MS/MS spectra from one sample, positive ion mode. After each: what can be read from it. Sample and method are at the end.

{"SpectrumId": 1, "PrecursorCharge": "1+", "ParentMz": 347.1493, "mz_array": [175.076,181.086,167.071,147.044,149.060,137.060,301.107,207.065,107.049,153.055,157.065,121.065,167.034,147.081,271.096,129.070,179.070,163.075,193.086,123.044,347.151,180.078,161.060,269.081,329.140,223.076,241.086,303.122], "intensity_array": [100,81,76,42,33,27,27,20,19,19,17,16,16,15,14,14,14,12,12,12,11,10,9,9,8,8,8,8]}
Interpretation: Ion formula C19H23O6+; adduct and structure open. RT = 2.4 min.
Fragment ions: 107.049 C7H7O+ | 121.065 C8H9O+ | 123.044 C7H7O2+ | 129.070 C10H9+ | 137.060 C8H9O2+ | 147.044 C9H7O2+ | 147.081 C10H11O+ | 149.060 C9H9O2+ | 153.055 C8H9O3+ | 157.065 C11H9O+ | 161.060 C10H9O2+ | 163.075 C10H11O2+ | 167.034 C8H7O4+ | 167.071 C9H11O3+ | 175.076 C11H11O2+ | 179.070 C10H11O3+ | 180.078 C10H12O3+• | 181.086 C10H13O3+ | 193.086 C11H13O3+ | 207.065 C11H11O4+ | 241.086 C15H13O3+ | 269.081 C16H13O4+ | 271.096 C16H15O4+ | 301.107 C17H17O5+ | 303.122 C17H19O5+ | 329.140 C19H21O5+ | 347.151 C19H23O6+ (precursor)

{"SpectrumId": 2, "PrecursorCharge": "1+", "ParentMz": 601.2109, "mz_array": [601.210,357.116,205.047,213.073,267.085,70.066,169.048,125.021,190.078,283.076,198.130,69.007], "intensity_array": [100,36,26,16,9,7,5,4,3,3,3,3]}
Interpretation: Unknown. RT = 2.5 min

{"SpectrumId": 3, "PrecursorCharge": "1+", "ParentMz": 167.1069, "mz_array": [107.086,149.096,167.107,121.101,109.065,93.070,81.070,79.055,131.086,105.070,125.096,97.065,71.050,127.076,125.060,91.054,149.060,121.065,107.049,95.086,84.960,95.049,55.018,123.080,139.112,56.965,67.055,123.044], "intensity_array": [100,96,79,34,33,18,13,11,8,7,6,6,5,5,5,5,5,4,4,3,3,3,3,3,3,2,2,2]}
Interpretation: Ion formula C10H15O2+; adduct and structure open. RT = 2.5 min.
Fragment ions: 71.050 C4H7O+ | 79.055 C6H7+ | 81.070 C6H9+ | 91.054 C7H7+ | 93.070 C7H9+ | 97.065 C6H9O+ | 105.070 C8H9+ | 107.086 C8H11+ | 109.065 C7H9O+ | 121.065 C8H9O+ | 121.101 C9H13+ | 125.060 C7H9O2+ | 125.096 C8H13O+ | 127.076 C7H11O2+ | 131.086 C10H11+ | 149.096 C10H13O+ | 167.107 C10H15O2+ (precursor)

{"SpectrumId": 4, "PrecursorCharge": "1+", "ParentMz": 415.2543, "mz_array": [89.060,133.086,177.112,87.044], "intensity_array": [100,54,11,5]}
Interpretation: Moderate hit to Nonaethylene glycol, O(CCO)CCOCCOCCOCCOCCOCCOCCOCCO; C18H38O10 as [M+H]+. The formula is firmer than the structure. Class: Organic oxygen compounds / Organooxygen compounds. RT = 2.4 min.
Fragment ions: 87.044 C4H7O2+ | 89.060 C4H9O2+ | 133.086 C6H13O3+ | 177.112 C8H17O4+

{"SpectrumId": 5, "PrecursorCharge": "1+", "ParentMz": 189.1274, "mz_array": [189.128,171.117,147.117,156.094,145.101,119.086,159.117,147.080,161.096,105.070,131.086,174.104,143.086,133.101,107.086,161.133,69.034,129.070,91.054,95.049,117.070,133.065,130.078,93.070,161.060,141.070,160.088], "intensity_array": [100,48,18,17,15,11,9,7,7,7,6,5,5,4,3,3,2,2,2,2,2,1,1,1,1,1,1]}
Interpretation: Ion formula C13H17O+; adduct and structure open. RT = 2.2 min.
Fragment ions: 69.034 C4H5O+ | 91.054 C7H7+ | 105.070 C8H9+ | 107.086 C8H11+ | 119.086 C9H11+ | 129.070 C10H9+ | 131.086 C10H11+ | 133.101 C10H13+ | 143.086 C11H11+ | 145.101 C11H13+ | 147.080 C10H11O+ | 147.117 C11H15+ | 156.094 C12H12+• | 159.117 C12H15+ | 161.096 C11H13O+ | 161.133 C12H17+ | 171.117 C13H15+ | 174.104 C12H14O+• | 189.128 C13H17O+ (precursor)

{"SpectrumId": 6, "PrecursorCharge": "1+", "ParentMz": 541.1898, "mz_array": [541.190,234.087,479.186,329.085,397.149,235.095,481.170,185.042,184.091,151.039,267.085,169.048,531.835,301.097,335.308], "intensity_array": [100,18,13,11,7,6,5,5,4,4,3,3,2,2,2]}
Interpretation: C23H34NaO13+; most likely C23H34O13 as [M+Na]+. No structure assigned. Likely class: Saccharolipids. RT = 2.5 min.
Ranked candidates for C23H34O13 [M+Na]+: COc1cc(CCCO)cc(OC)c1OC1OC(COC(=O)CC(C)(O)CC(=O)O)C(O)C(O)C1O (in silico): 0.21 | other: 0.79
Fragment ions: 151.039 C8H7O3+ | 169.048 C6H10NaO4+ | 185.042 C6H10NaO5+ | 234.087 C11H15NaO4+• | 267.085 C11H16NaO6+ | 329.085 C12H18NaO9+ | 397.149 C19H25O9+ | 541.190 C23H34NaO13+ (precursor)

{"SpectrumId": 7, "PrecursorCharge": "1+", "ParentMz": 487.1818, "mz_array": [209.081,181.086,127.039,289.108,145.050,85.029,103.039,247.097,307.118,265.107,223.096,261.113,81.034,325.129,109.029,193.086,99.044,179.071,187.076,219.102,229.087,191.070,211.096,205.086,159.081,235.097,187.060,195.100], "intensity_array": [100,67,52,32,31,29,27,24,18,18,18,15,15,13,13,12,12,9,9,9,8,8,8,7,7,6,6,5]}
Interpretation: Ion formula C22H31O12+; adduct and structure open. RT = 2.3 min.
Fragment ions: 81.034 C5H5O+ | 85.029 C4H5O2+ | 99.044 C5H7O2+ | 103.039 C4H7O3+ | 109.029 C6H5O2+ | 127.039 C6H7O3+ | 145.050 C6H9O4+ | 159.081 C11H11O+ | 179.071 C10H11O3+ | 181.086 C10H13O3+ | 187.060 C8H11O5+ | 187.076 C12H11O2+ | 191.070 C11H11O3+ | 193.086 C11H13O3+ | 205.086 C12H13O3+ | 209.081 C11H13O4+ | 211.096 C11H15O4+ | 219.102 C13H15O3+ | 223.096 C12H15O4+ | 235.097 C13H15O4+ | 247.097 C14H15O4+ | 261.113 C15H17O4+ | 265.107 C14H17O5+ | 289.108 C16H17O5+ | 307.118 C16H19O6+ | 325.129 C16H21O7+

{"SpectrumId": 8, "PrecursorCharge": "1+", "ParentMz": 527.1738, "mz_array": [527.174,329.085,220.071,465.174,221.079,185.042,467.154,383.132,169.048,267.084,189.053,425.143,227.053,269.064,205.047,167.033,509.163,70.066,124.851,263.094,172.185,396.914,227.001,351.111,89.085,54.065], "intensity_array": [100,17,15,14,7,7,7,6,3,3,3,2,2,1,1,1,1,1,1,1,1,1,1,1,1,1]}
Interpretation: C22H32NaO13+; most likely C22H32O13 as [M+Na]+. No structure assigned. Likely class: Saccharolipids. RT = 2.3 min.
Ranked candidates for C22H32O13 [M+Na]+: COc1cc(CCO)cc(OC)c1OC1OC(COC(=O)CC(C)(O)CC(=O)O)C(O)C(O)C1O (in silico): 0.10 | COc1cc(CC(O)CO)ccc1OC1OC(COC(=O)CC(C)(O)CC(=O)O)C(O)C(O)C1O (in silico): 0.04 | other: 0.86
Fragment ions: 169.048 C6H10NaO4+ | 185.042 C6H10NaO5+ | 189.053 C9H10NaO3+ | 205.047 C9H10NaO4+ | 220.071 C10H13NaO4+• | 221.079 C10H14NaO4+ | 227.053 C8H12NaO6+ | 267.084 C11H16NaO6+ | 269.064 C10H14NaO7+ | 329.085 C12H18NaO9+ | 383.132 C16H24NaO9+ | 465.174 C21H30NaO10+ | 467.154 C20H28NaO11+ | 509.163 C22H30NaO12+ | 527.174 C22H32NaO13+ (precursor)

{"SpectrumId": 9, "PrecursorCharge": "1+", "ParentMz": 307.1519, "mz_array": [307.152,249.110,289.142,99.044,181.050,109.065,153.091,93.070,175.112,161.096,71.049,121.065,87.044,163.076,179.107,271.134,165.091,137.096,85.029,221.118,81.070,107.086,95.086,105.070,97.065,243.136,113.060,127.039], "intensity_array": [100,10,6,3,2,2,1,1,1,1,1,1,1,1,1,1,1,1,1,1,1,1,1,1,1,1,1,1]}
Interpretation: C15H24NaO5+; most likely C15H24O5 as [M+Na]+. No structure assigned. RT = 2.5 min.
Ranked candidates for C15H24O5 [M+Na]+: Oxytropiol D, CC(C)C1=CC2C(C(O)CC2(C)O)C(O)(CO)CC1=O: 0.07 | Dihydroartemisinin, CC1CCC2C(C)C(O)OC3OC4(C)CCC1C32OO4: 0.06 | other: 0.87
Fragment ions: 71.049 C4H7O+ | 81.070 C6H9+ | 85.029 C4H5O2+ | 87.044 C4H7O2+ | 93.070 C7H9+ | 95.086 C7H11+ | 97.065 C6H9O+ | 99.044 C5H7O2+ | 105.070 C8H9+ | 107.086 C8H11+ | 109.065 C7H9O+ | 113.060 C6H9O2+ | 121.065 C8H9O+ | 127.039 C6H7O3+ | 137.096 C9H13O+ | 153.091 C9H13O2+ | 161.096 C11H13O+ | 163.076 C10H11O2+ | 165.091 C10H13O2+ | 175.112 C12H15O+ | 179.107 C11H15O2+ | 181.050 C9H9O4+ | 221.118 C13H17O3+ | 243.136 C14H20NaO2+ | 249.110 C12H18NaO4+ | 289.142 C15H22NaO4+ | 307.152 C15H24NaO5+ (precursor)

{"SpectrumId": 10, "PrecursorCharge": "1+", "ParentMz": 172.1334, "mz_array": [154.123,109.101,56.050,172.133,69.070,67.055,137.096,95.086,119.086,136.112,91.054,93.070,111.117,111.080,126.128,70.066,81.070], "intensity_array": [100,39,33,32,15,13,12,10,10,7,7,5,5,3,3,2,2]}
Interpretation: Ion formula C9H18NO2+; adduct and structure open. Possibly formed in the source. RT = 2.4 min.
Fragment ions: 56.050 C3H6N+ | 67.055 C5H7+ | 69.070 C5H9+ | 91.054 C7H7+ | 93.070 C7H9+ | 95.086 C7H11+ | 109.101 C8H13+ | 111.117 C8H15+ | 119.086 C9H11+ | 136.112 C9H14N+ | 137.096 C9H13O+ | 154.123 C9H16NO+ | 172.133 C9H18NO2+ (precursor)

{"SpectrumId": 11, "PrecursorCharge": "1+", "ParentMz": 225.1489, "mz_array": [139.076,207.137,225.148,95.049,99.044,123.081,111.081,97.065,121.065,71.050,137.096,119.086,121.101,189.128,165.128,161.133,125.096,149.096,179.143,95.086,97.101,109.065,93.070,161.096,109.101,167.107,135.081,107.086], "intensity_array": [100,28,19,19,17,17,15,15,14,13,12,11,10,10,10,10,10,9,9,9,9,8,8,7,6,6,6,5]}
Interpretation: C13H21O3+; most likely C13H20O3 as [M+H]+. No structure assigned. RT = 2.4 min.
Fragment ions: 71.050 C4H7O+ | 93.070 C7H9+ | 95.049 C6H7O+ | 95.086 C7H11+ | 97.065 C6H9O+ | 97.101 C7H13+ | 99.044 C5H7O2+ | 107.086 C8H11+ | 109.065 C7H9O+ | 109.101 C8H13+ | 111.081 C7H11O+ | 119.086 C9H11+ | 121.065 C8H9O+ | 121.101 C9H13+ | 123.081 C8H11O+ | 125.096 C8H13O+ | 135.081 C9H11O+ | 137.096 C9H13O+ | 139.076 C8H11O2+ | 149.096 C10H13O+ | 161.096 C11H13O+ | 161.133 C12H17+ | 165.128 C11H17O+ | 167.107 C10H15O2+ | 179.143 C12H19O+ | 189.128 C13H17O+ | 225.148 C13H21O3+ (precursor)

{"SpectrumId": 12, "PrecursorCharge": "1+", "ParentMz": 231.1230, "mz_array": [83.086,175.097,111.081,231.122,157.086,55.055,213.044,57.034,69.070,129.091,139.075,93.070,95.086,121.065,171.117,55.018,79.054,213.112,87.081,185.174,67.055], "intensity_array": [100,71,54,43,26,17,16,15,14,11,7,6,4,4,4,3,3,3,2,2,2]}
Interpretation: Ion formula C11H19O5+; adduct and structure open. RT = 2.5 min.
Ranked candidates for C11H18O5 [M+H]+: 8-(oxiran-2-ylmethoxy)-8-oxooctanoic acid, O=C(O)CCCCCCC(=O)OCC1CO1: 0.24 | O=C1CCCCCCC(=O)OC(CO)CO1 (in silico): 0.03 | other: 0.73
Fragment ions: 55.055 C4H7+ | 57.034 C3H5O+ | 69.070 C5H9+ | 83.086 C6H11+ | 93.070 C7H9+ | 95.086 C7H11+ | 111.081 C7H11O+ | 129.091 C7H13O2+ | 139.075 C8H11O2+ | 157.086 C8H13O3+ | 175.097 C8H15O4+ | 231.122 C11H19O5+ (precursor)

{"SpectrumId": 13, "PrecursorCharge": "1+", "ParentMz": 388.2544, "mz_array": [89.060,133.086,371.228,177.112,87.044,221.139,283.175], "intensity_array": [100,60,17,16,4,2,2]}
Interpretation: Octaethylene glycol, OCCOCCOCCOCCOCCOCCOCCOCCO; C16H34O9, [M+NH4]+. No standard was run. Likely class: Organooxygen compounds. RT = 2.3 min.
Ranked candidates for C16H34O9 [M+NH4]+: Octaethylene glycol, OCCOCCOCCOCCOCCOCCOCCOCCO: 0.91 | other: 0.09
Fragment ions: 89.060 C4H9O2+ | 133.086 C6H13O3+ | 177.112 C8H17O4+ | 371.228 C16H35O9+

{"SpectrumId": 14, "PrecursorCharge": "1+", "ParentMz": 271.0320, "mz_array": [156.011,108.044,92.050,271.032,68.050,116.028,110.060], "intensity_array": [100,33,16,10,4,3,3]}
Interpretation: [M+H]+ of sulfamethizole (C9H10N4O2S2); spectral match. Cc1nnc(NS(=O)(=O)c2ccc(N)cc2)s1. Belongs to Benzenoids > Benzene and substituted derivatives. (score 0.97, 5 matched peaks). RT = 2.2 min.
Fragment ions: 92.050 C6H6N+ | 108.044 C6H6NO+ | 110.060 C6H8NO+ | 116.028 C3H6N3S+ | 156.011 C6H6NO2S+ | 271.032 C9H11N4O2S2+ (precursor)

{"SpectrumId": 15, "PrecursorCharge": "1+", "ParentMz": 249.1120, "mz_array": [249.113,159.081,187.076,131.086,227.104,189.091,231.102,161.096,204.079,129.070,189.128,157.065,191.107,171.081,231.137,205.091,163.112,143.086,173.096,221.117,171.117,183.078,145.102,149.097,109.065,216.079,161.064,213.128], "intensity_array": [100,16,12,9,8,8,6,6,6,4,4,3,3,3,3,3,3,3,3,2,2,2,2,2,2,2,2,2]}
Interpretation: Ion formula C14H17O4+; adduct and structure open. RT = 2.5 min.
Fragment ions: 109.065 C7H9O+ | 129.070 C10H9+ | 131.086 C10H11+ | 143.086 C11H11+ | 145.102 C11H13+ | 149.097 C10H13O+ | 157.065 C11H9O+ | 159.081 C11H11O+ | 161.096 C11H13O+ | 163.112 C11H15O+ | 171.081 C12H11O+ | 171.117 C13H15+ | 173.096 C12H13O+ | 187.076 C12H11O2+ | 189.091 C12H13O2+ | 191.107 C12H15O2+ | 204.079 C12H12O3+• | 216.079 C13H12O3+• | 221.117 C13H17O3+ | 231.102 C14H15O3+ | 249.113 C14H17O4+ (precursor)

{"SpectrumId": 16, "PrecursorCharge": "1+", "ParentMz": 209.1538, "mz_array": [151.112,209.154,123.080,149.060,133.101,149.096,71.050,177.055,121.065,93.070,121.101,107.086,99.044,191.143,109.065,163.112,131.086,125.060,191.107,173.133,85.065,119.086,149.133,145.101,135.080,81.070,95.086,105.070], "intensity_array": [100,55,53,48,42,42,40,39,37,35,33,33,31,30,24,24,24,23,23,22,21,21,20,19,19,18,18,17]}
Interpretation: Ion formula C13H21O2+; adduct and structure open. RT = 2.4 min.
Fragment ions: 71.050 C4H7O+ | 81.070 C6H9+ | 85.065 C5H9O+ | 93.070 C7H9+ | 95.086 C7H11+ | 99.044 C5H7O2+ | 105.070 C8H9+ | 107.086 C8H11+ | 109.065 C7H9O+ | 119.086 C9H11+ | 121.065 C8H9O+ | 121.101 C9H13+ | 123.080 C8H11O+ | 125.060 C7H9O2+ | 131.086 C10H11+ | 133.101 C10H13+ | 135.080 C9H11O+ | 145.101 C11H13+ | 149.096 C10H13O+ | 149.133 C11H17+ | 151.112 C10H15O+ | 163.112 C11H15O+ | 173.133 C13H17+ | 191.143 C13H19O+ | 209.154 C13H21O2+ (precursor)

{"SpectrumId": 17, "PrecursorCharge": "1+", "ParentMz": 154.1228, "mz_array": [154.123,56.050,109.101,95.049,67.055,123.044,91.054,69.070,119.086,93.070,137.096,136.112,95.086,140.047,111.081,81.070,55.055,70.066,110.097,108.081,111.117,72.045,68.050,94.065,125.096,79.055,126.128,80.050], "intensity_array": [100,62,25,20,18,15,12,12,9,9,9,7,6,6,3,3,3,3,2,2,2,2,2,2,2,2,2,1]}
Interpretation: Ion formula C9H16NO+; adduct and structure open. Possibly formed in the source. RT = 2.5 min.
Fragment ions: 55.055 C4H7+ | 56.050 C3H6N+ | 67.055 C5H7+ | 69.070 C5H9+ | 70.066 C4H8N+ | 81.070 C6H9+ | 91.054 C7H7+ | 93.070 C7H9+ | 95.049 C6H7O+ | 95.086 C7H11+ | 109.101 C8H13+ | 111.081 C7H11O+ | 119.086 C9H11+ | 136.112 C9H14N+ | 137.096 C9H13O+ | 154.123 C9H16NO+ (precursor)

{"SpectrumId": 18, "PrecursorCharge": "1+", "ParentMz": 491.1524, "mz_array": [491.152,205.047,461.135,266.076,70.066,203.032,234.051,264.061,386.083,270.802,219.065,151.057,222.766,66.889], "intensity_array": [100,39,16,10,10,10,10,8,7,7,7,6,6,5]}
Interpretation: Unassigned. RT = 2.3 min

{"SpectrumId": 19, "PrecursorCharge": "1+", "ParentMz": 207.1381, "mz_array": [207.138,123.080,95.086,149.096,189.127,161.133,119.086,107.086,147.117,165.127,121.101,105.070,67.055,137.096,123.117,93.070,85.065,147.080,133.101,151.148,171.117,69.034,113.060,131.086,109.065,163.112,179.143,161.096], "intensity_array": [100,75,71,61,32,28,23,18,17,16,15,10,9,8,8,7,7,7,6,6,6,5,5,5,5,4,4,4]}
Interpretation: Ion formula C13H19O2+; adduct and structure open. RT = 2.2 min.
Fragment ions: 67.055 C5H7+ | 69.034 C4H5O+ | 85.065 C5H9O+ | 93.070 C7H9+ | 95.086 C7H11+ | 105.070 C8H9+ | 107.086 C8H11+ | 109.065 C7H9O+ | 113.060 C6H9O2+ | 119.086 C9H11+ | 121.101 C9H13+ | 123.080 C8H11O+ | 123.117 C9H15+ | 131.086 C10H11+ | 133.101 C10H13+ | 137.096 C9H13O+ | 147.080 C10H11O+ | 147.117 C11H15+ | 149.096 C10H13O+ | 151.148 C11H19+ | 161.096 C11H13O+ | 161.133 C12H17+ | 163.112 C11H15O+ | 165.127 C11H17O+ | 171.117 C13H15+ | 179.143 C12H19O+ | 189.127 C13H17O+ | 207.138 C13H19O2+ (precursor)

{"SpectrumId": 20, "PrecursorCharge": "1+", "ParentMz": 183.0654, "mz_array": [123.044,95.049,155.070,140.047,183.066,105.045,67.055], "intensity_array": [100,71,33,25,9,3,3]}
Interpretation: Level 2: Syringaldehyde | C9H10O4 | [M+H]+ | COc1cc(C=O)cc(OC)c1O. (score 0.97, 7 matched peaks). RT = 2.4 min.
Fragment ions: 67.055 C5H7+ | 95.049 C6H7O+ | 123.044 C7H7O2+ | 140.047 C7H8O3+• | 155.070 C8H11O3+ | 183.066 C9H11O4+ (precursor)

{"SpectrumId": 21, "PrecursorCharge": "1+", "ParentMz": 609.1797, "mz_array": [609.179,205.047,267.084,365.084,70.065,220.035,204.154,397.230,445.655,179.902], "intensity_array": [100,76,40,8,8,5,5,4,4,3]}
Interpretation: Unknown. RT = 2.4 min

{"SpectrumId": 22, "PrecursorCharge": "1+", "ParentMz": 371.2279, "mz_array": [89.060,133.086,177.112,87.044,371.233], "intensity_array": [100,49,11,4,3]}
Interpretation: Ion formula C16H35O9+; adduct and structure open. Likely class: Organooxygen compounds. RT = 2.3 min.
Fragment ions: 89.060 C4H9O2+ | 133.086 C6H13O3+ | 177.112 C8H17O4+

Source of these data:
Organism or sample type: Homo sapiens
MS platform: Q Exactive
Study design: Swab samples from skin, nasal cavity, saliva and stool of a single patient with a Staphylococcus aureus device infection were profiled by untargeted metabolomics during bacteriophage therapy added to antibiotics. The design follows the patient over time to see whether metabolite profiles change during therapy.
This injection: time: day 19; treatment: bacteriophage therapy with antibiotics; material: saliva swab; method: C18 reverse phase, positive ESI, Q Exactive; clinical group: Staphylococcus aureus device infection; extract: methanol-water (4:1)
Dataset: Bacteriophage
